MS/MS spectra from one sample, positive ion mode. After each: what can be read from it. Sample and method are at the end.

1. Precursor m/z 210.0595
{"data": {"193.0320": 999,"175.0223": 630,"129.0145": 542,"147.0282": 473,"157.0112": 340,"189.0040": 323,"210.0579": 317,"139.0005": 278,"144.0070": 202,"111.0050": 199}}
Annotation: Ion formula C6H12NO7+; adduct and structure open. Confidence 1.00. tR 0.4 min.
Peaks:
  210.0579: C6H12NO7+ precursor
  193.0320: C6H9O7+
  175.0223: C6H7O6+
  157.0112: C6H5O5+
  147.0282: C5H7O5+

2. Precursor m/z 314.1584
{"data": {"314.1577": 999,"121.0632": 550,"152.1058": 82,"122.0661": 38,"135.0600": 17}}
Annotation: Likely formula C15H23NO6 ([M+H]+, ion C15H24NO6+). Confidence 0.99. tR 0.4 min.
Peaks:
  314.1577: C15H24NO6+ precursor
  152.1058: C9H14NO+
  121.0632: C8H9O+
Structure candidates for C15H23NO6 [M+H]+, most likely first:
  CNCCc1ccc(OC2OC(CO)C(O)C(O)C2O)cc1 (in silico), p=23%
  other, p=77%

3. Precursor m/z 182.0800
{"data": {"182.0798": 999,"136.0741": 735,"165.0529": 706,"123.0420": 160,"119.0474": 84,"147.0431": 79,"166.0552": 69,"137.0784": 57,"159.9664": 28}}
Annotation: Putatively Tyrosine (C9H11NO3, [M+H]+): NC(Cc1ccc(O)cc1)C(=O)O. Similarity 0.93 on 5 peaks. tR 0.4 min.
Peaks:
  182.0798: C9H12NO3+ precursor
  165.0529: C9H9O3+
  147.0431: C9H7O2+
  136.0741: C8H10NO+
  123.0420: C7H7O2+
  119.0474: C8H7O+

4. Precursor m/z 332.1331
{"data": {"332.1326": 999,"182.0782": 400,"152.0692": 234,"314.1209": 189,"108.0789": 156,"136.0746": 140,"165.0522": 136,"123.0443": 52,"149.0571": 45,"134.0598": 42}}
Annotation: Likely formula C14H21NO8 ([M+H]+, ion C14H22NO8+). Confidence 0.93. tR 0.4 min.
Peaks:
  332.1326: C14H22NO8+ precursor
  314.1209: C14H20NO7+
  165.0522: C9H9O3+
  152.0692: C8H10NO2+
  136.0746: C8H10NO+
  134.0598: C8H8NO+
  123.0443: C7H7O2+
  108.0789: C7H10N+
Structure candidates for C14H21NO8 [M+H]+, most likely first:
  Pyridoxine + O-Hex, Cc1ncc(COC2OC(CO)C(O)C(O)C2O)c(CO)c1O, p=5%
  Cc1ncc(COCC2OC(O)C(O)C(O)C2O)c(CO)c1O, p=4%
  Cc1ncc(COC2(CO)OC(CO)C(O)C2O)c(CO)c1O, p=3%
  other, p=88%

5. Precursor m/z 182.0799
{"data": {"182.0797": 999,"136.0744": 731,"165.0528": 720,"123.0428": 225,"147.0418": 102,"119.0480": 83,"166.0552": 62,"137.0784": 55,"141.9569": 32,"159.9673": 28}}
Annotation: Tyrosine, C9H11NO3, [M+H]+, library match (level 2). SMILES NC(Cc1ccc(O)cc1)C(=O)O. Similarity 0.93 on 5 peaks. Possibly an in-source product of scan 4. tR 0.4 min.
Peaks:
  182.0797: C9H12NO3+ precursor
  165.0528: C9H9O3+
  147.0418: C9H7O2+
  136.0744: C8H10NO+
  123.0428: C7H7O2+
  119.0480: C8H7O+

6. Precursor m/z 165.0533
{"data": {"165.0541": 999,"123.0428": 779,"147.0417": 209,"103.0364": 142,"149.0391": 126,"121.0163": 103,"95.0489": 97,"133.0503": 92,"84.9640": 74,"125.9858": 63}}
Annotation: Ion formula C9H9O3+; adduct and structure open. Confidence 1.00. tR 0.4 min.
Peaks:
  165.0541: C9H9O3+ precursor
  123.0428: C7H7O2+
  95.0489: C6H7O+

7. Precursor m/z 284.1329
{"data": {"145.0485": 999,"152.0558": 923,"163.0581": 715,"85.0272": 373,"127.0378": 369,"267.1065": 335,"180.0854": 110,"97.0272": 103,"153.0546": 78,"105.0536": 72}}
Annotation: Likely formula C10H18O8 ([M+NH4]+, ion C10H22NO8+). Confidence 0.99. tR 0.6 min.
Peaks:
  267.1065: C10H19O8+
  180.0854: C6H14NO5+
  163.0581: C6H11O5+
  153.0546: C8H9O3+
  145.0485: C6H9O4+
  127.0378: C6H7O3+
  105.0536: C4H9O3+
  97.0272: C5H5O2+
  85.0272: C4H5O2+

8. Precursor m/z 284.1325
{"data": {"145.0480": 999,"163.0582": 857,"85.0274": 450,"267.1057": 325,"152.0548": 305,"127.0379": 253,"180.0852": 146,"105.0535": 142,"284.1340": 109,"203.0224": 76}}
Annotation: Ion formula C10H22NO8+; adduct and structure open. Confidence 0.99. tR 0.6 min.
Peaks:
  284.1340: C10H22NO8+ precursor
  267.1057: C10H19O8+
  180.0852: C6H14NO5+
  163.0582: C6H11O5+
  152.0548: C4H10NO5+
  145.0480: C6H9O4+
  127.0379: C6H7O3+
  105.0535: C4H9O3+
  85.0274: C4H5O2+

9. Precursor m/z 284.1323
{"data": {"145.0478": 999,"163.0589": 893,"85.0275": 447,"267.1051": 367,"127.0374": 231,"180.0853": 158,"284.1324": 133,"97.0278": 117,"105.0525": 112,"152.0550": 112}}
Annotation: Ion formula C10H22NO8+; adduct and structure open. Confidence 0.99. tR 0.6 min.
Peaks:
  284.1324: C10H22NO8+ precursor
  267.1051: C10H19O8+
  180.0853: C6H14NO5+
  163.0589: C6H11O5+
  152.0550: C4H10NO5+
  145.0478: C6H9O4+
  127.0374: C6H7O3+
  97.0278: C5H5O2+
  85.0275: C4H5O2+

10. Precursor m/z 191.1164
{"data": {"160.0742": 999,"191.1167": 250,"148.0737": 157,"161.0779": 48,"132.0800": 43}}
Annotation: Ion formula C11H15N2O+; adduct and structure open. Confidence 1.00. tR 0.8 min.
Peaks:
  191.1167: C11H15N2O+ precursor
  160.0742: C10H10NO+
  148.0737: C9H10NO+
  132.0800: C9H10N+

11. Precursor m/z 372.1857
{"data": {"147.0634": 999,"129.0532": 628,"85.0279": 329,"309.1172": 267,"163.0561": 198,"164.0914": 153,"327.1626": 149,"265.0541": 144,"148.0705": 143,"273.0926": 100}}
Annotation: Likely formula C14H26O10 ([M+NH4]+, ion C14H30NO10+). Confidence 0.95. tR 1.0 min.
Peaks:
  327.1626: C13H27O9+
  309.1172: C12H21O9+
  164.0914: C6H14NO4+
  147.0634: C6H11O4+
  129.0532: C6H9O3+
  85.0279: C4H5O2+
Structure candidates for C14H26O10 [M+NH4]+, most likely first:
  Ethyl rutinoside, CCOC1OC(COC2OC(C)C(O)C(O)C2O)C(O)C(O)C1O, p=13%
  CCOC1OC(CO)C(O)C(O)C1OC1OC(C)C(O)C(O)C1O (in silico), p=6%
  other, p=81%

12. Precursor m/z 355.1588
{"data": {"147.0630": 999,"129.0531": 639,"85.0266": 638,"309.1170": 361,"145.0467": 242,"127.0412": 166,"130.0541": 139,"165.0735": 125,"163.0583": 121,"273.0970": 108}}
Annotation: Likely formula C14H26O10 ([M+H]+, ion C14H27O10+). Confidence 0.95. tR 1.0 min.
Peaks:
  309.1170: C12H21O9+
  165.0735: C6H13O5+
  163.0583: C6H11O5+
  147.0630: C6H11O4+
  129.0531: C6H9O3+
  85.0266: C4H5O2+
Structure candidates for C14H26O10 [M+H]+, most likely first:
  Ethyl rutinoside, CCOC1OC(COC2OC(C)C(O)C(O)C2O)C(O)C(O)C1O, p=15%
  CCOC1OC(CO)C(OC2OC(C)C(O)C(O)C2O)C(O)C1O (in silico), p=7%
  other, p=78%

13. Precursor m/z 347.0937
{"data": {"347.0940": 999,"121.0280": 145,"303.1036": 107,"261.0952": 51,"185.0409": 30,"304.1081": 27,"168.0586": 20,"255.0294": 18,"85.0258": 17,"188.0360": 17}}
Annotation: Likely formula C12H20O10 ([M+Na]+, ion C12H20NaO10+). This ion alone may not settle the call. Confidence 0.92. tR 1.1 min.
Peaks:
  347.0940: C12H20NaO10+ precursor
  303.1036: C11H20NaO8+
  261.0952: C11H17O7+
  255.0294: C5H12NaO10+
  185.0409: C6H10NaO5+
  121.0280: C7H5O2+
  85.0258: C2H6NaO2+

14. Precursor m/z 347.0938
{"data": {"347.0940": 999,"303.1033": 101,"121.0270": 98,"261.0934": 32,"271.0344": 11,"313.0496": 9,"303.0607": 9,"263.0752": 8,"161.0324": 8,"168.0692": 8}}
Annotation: Likely formula C12H20O10 ([M+Na]+, ion C12H20NaO10+). This ion alone may not settle the call. Confidence 0.92. tR 1.1 min.
Peaks:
  347.0940: C12H20NaO10+ precursor
  303.1033: C11H20NaO8+
  263.0752: C10H15O8+
  261.0934: C9H18NaO7+
  121.0270: C7H5O2+

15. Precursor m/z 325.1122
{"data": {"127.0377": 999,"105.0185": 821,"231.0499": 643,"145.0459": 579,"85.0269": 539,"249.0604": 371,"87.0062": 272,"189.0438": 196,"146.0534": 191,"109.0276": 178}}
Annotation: Ion formula C12H21O10+; adduct and structure open. Confidence 1.00. tR 1.1 min.
Peaks:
  249.0604: C9H13O8+
  231.0499: C9H11O7+
  127.0377: C6H7O3+
  109.0276: C6H5O2+
  105.0185: C3H5O4+
  87.0062: C3H3O3+
  85.0269: C4H5O2+

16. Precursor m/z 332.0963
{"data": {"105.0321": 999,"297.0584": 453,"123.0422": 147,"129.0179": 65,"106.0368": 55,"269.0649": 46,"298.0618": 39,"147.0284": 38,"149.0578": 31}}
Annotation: Likely formula C13H14O9 ([M+NH4]+, ion C13H18NO9+). Confidence 0.99. tR 1.2 min.
Peaks:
  297.0584: C13H13O8+
  269.0649: C12H13O7+
  129.0179: C5H5O4+
  123.0422: C7H7O2+
  105.0321: C7H5O+
Structure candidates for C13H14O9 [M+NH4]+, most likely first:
  2-benzoyloxy-3,4,5-trihydroxyhexanedioic acid, O=C(OC(C(=O)O)C(O)C(O)C(O)C(=O)O)c1ccccc1, p=50%
  O=C(OC(C(O)C(=O)O)C(O)C(O)C(=O)O)c1ccccc1 (in silico), p=4%
  other, p=46%

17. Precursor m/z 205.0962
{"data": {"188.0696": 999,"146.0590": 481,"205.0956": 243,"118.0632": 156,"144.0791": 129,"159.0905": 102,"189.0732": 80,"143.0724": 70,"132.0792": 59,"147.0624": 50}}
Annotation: C11H12N2O2, seen as [M+H]+. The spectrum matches Tryptophan, NC(Cc1c[nH]c2ccccc12)C(=O)O (MSI level 2). Could also be O=C(O)CNCc1c[nH]c2ccccc12. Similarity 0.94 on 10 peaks. tR 1.3 min.
Peaks:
  205.0956: C11H13N2O2+ precursor
  188.0696: C11H10NO2+
  159.0905: C10H11N2+
  146.0590: C9H8NO+
  144.0791: C10H10N+
  132.0792: C9H10N+
  118.0632: C8H8N+

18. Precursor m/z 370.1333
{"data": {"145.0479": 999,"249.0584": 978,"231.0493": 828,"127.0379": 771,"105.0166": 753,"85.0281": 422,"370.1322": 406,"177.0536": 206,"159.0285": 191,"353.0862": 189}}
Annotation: Likely formula C13H20O11 ([M+NH4]+, ion C13H24NO11+). Confidence 0.95. tR 1.3 min.
Peaks:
  370.1322: C13H24NO11+ precursor
  249.0584: C9H13O8+
  177.0536: C10H9O3+
  159.0285: C6H7O5+
  145.0479: C6H9O4+
  127.0379: C6H7O3+
  105.0166: C3H5O4+
  85.0281: C4H5O2+

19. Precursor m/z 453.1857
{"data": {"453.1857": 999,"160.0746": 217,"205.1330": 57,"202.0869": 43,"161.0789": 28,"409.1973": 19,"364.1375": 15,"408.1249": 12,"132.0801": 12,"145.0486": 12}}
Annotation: Likely formula C21H28N2O9 ([M+H]+, ion C21H29N2O9+). Confidence 0.95. tR 1.3 min.
Peaks:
  453.1857: C21H29N2O9+ precursor
  408.1249: C19H22NO9+
  364.1375: C18H22NO7+
  205.1330: C12H17N2O+
  160.0746: C10H10NO+
  145.0486: C6H9O4+
  132.0801: C9H10N+
Structure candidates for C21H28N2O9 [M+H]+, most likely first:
  CN(C)CCc1c[nH]c2ccc(OC3OC(COC(=O)CC(=O)O)C(O)C(O)C3O)cc12 (in silico), p=12%
  CN(C)CCc1c[nH]c2cccc(OC3OC(COC(=O)CC(=O)O)C(O)C(O)C3O)c12 (in silico), p=6%
  other, p=82%

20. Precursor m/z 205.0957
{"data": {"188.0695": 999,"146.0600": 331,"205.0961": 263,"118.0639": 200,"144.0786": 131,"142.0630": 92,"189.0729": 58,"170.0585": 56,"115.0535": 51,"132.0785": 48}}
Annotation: [M+H]+, C11H12N2O2, OC(=O)C(N)Cc1c[nH]c2ccccc12, Tryptophan [level 2] The spectrum does not separate it from O=C(O)CNCc1c[nH]c2ccccc12. tR 1.3 min.
Peaks:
  205.0961: C11H13N2O2+ precursor
  188.0695: C11H10NO2+
  170.0585: C11H8NO+
  146.0600: C9H8NO+
  144.0786: C10H10N+
  142.0630: C10H8N+
  118.0639: C8H8N+
  115.0535: C9H7+

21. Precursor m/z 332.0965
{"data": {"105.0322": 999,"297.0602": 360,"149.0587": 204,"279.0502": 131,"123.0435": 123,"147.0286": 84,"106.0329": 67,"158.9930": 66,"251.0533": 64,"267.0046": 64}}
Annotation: Likely formula C13H14O9 ([M+NH4]+, ion C13H18NO9+). Confidence 0.93. tR 1.4 min.
Peaks:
  297.0602: C13H13O8+
  251.0533: C12H11O6+
  149.0587: C9H9O2+
  147.0286: C5H7O5+
  123.0435: C7H7O2+
  105.0322: C7H5O+
Structure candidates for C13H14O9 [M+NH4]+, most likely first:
  2-benzoyloxy-3,4,5-trihydroxyhexanedioic acid, O=C(OC(C(=O)O)C(O)C(O)C(O)C(=O)O)c1ccccc1, p=50%
  O=C(OC(C(O)C(=O)O)C(O)C(O)C(=O)O)c1ccccc1 (in silico), p=4%
  other, p=46%

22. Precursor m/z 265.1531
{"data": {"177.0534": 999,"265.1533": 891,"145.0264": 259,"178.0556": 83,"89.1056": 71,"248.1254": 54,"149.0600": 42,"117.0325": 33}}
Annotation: Putatively Feruloylputrescine (C14H20N2O3, [M+H]+): COc1cc(C=CC(=O)NCCCCN)ccc1O. tR 1.4 min.
Peaks:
  265.1533: C14H21N2O3+ precursor
  248.1254: C14H18NO3+
  177.0534: C10H9O3+ feruloyl acylium
  145.0264: C9H5O2+
  117.0325: C8H5O+
  89.1056: C4H13N2+ (*NCCCCN)

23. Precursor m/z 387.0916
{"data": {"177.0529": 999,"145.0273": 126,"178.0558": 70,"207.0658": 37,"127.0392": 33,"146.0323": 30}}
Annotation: Likely formula C16H18O11 ([M+H]+, ion C16H19O11+). Confidence 0.95. tR 1.4 min.
Peaks:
  177.0529: C10H9O3+
  145.0273: C9H5O2+
Structure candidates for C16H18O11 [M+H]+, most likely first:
  O-Feruloylgalactaric acid, COc1cc(C=CC(=O)OC(C(=O)O)C(O)C(O)C(O)C(=O)O)ccc1O, p=30%
  other, p=70%

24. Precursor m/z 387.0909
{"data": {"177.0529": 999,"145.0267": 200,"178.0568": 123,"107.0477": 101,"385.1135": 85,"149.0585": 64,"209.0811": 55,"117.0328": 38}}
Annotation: Likely formula C16H18O11 ([M+H]+, ion C16H19O11+). Confidence 0.97. tR 1.5 min.
Peaks:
  177.0529: C10H9O3+
  149.0585: C9H9O2+
  145.0267: C9H5O2+
  107.0477: C7H7O+
Structure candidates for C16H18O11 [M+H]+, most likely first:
  O-Feruloylgalactaric acid, COc1cc(C=CC(=O)OC(C(=O)O)C(O)C(O)C(O)C(=O)O)ccc1O, p=30%
  other, p=70%

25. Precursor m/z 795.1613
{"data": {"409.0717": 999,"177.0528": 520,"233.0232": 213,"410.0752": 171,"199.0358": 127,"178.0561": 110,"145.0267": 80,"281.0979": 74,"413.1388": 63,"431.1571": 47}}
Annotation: Ion formula C32H36NaO22+; adduct and structure open. Confidence 0.97. tR 1.5 min.
Peaks:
  199.0358: C10H8NaO3+
  177.0528: C10H9O3+
  145.0267: C9H5O2+

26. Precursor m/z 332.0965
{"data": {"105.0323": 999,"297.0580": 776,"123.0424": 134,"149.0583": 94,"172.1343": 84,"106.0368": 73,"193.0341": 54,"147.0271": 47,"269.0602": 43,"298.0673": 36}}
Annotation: Likely formula C13H14O9 ([M+NH4]+, ion C13H18NO9+). Confidence 0.96. tR 1.5 min.
Peaks:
  297.0580: C13H13O8+
  193.0341: C6H9O7+
  149.0583: C9H9O2+
  147.0271: C5H7O5+
  123.0424: C7H7O2+
  105.0323: C7H5O+
Structure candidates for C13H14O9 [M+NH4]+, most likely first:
  2-benzoyloxy-3,4,5-trihydroxyhexanedioic acid, O=C(OC(C(=O)O)C(O)C(O)C(O)C(=O)O)c1ccccc1, p=50%
  O=C(OC(C(O)C(=O)O)C(O)C(O)C(=O)O)c1ccccc1 (in silico), p=4%
  other, p=46%

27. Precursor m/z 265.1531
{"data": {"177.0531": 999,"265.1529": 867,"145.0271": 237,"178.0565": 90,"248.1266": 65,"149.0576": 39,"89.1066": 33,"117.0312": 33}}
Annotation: [M+H]+, C14H20N2O3, COc1cc(C=CC(=O)NCCCCN)ccc1O, Feruloylputrescine [level 2]. tR 1.5 min.
Peaks:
  265.1529: C14H21N2O3+ precursor
  248.1266: C14H18NO3+
  177.0531: C10H9O3+ feruloyl acylium
  149.0576: C9H9O2+ (*C=Cc1ccc(O)c(OC)c1)
  145.0271: C9H5O2+
  89.1066: C4H13N2+ (*NCCCCN)

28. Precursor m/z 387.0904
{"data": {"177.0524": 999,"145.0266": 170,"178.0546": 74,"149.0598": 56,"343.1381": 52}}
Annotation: Likely formula C16H18O11 ([M+H]+, ion C16H19O11+). Confidence 0.96. tR 1.5 min.
Peaks:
  177.0524: C10H9O3+
  149.0598: C9H9O2+
  145.0266: C9H5O2+
Structure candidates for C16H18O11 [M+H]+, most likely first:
  O-Feruloylgalactaric acid, COc1cc(C=CC(=O)OC(C(=O)O)C(O)C(O)C(O)C(=O)O)ccc1O, p=30%
  other, p=70%

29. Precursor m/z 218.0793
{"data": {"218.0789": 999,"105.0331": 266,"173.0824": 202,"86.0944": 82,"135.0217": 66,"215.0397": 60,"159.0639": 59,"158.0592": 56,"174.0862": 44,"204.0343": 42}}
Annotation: Likely formula C12H11NO3 ([M+H]+, ion C12H12NO3+). Confidence 0.91. tR 1.6 min.
Peaks:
  218.0789: C12H12NO3+ precursor
  173.0824: C11H11NO+•
  158.0592: C10H8NO+
  105.0331: C7H5O+

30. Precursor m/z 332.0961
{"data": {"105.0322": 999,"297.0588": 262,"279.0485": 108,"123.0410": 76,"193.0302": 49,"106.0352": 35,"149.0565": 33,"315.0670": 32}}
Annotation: Likely formula C13H14O9 ([M+NH4]+, ion C13H18NO9+). Confidence 0.98. tR 1.6 min.
Peaks:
  297.0588: C13H13O8+
  279.0485: C13H11O7+
  105.0322: C7H5O+
Structure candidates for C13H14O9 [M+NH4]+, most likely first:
  2-benzoyloxy-3,4,5-trihydroxyhexanedioic acid, O=C(OC(C(=O)O)C(O)C(O)C(O)C(=O)O)c1ccccc1, p=50%
  O=C(OC(C(O)C(=O)O)C(O)C(O)C(=O)O)c1ccccc1 (in silico), p=4%
  other, p=46%

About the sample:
Species: Citrus sinensis
Mass spectrometer: maXis 4G
Preparation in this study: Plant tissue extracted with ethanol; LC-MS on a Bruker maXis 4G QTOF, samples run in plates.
Hlb disease rating: 3.5
Genotype: rootstock: Cleopatra Mandarin
Strain: Temple
Material: Roots
Title: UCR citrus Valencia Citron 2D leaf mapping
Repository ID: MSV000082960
